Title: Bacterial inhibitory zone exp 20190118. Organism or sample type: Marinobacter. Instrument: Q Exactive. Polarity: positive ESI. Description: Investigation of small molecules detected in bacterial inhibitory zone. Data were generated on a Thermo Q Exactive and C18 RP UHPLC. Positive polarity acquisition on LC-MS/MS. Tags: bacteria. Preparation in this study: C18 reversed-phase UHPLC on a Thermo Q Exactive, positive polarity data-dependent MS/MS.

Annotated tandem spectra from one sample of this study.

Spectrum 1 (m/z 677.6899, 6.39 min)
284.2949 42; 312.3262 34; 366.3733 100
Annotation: Fragment formulas: 366.3733 C24H48NO+, 312.3262 C20H42NO+, 284.2949 C18H38NO+. Ion C44H89N2O2+; neutral C44H88N2O2, RDBE 2; structure open.

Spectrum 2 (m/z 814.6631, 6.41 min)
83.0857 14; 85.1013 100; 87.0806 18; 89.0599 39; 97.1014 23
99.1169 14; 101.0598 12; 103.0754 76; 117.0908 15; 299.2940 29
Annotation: Main product ions: 299.2940 C19H39O2+, 103.0754 C5H11O2+, 85.1013 C6H13+. C43H92NO12+; most likely C43H88O12 as [M+NH4]+. No structure assigned. Class: Organooxygen compounds.

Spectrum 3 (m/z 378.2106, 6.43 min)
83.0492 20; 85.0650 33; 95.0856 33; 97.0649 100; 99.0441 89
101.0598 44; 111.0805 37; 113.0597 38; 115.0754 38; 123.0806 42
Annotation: Assigned ions: 99.0441 C5H7O2+, 97.0649 C6H9O+. The ion is C17H32NO8+.
Possible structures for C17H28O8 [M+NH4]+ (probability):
- C(OCC(COCC1CO1)(COCC1CO1)COCC1CO1)C1CO1, p=25%
- other, p=75%

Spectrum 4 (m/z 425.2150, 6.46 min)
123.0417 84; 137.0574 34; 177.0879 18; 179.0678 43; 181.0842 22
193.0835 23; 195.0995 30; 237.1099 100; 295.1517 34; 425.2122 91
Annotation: C20H34NaO8+; most likely C20H34O8 as [M+Na]+. No structure assigned.

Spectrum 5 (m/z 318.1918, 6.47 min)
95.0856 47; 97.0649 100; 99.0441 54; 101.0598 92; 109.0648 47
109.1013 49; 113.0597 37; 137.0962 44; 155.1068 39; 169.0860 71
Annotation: C15H28NO6+; most likely C15H24O6 as [M+NH4]+. No structure assigned.

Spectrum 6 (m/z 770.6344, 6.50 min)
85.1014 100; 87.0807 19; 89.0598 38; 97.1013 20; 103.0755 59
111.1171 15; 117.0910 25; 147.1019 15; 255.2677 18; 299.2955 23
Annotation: Fragment formulas: 299.2955 C19H39O2+, 117.0910 C6H13O2+, 103.0755 C5H11O2+, 97.1013 C7H13+, 87.0807 C5H11O+, 85.1014 C6H13+. C41H88NO11+; most likely C41H84O11 as [M+NH4]+. No structure assigned.

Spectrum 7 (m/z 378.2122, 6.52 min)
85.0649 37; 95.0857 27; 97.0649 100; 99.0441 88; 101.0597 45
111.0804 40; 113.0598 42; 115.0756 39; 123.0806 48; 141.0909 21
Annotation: The ion is C17H32NO8+.
Possible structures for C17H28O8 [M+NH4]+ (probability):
- C(OCC(COCC1CO1)(COCC1CO1)COCC1CO1)C1CO1, p=25%
- other, p=75%

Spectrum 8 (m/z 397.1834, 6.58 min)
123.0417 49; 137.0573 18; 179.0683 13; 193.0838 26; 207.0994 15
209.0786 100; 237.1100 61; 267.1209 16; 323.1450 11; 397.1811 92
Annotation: C18H30NaO8+; most likely C18H30O8 as [M+Na]+. No structure assigned.
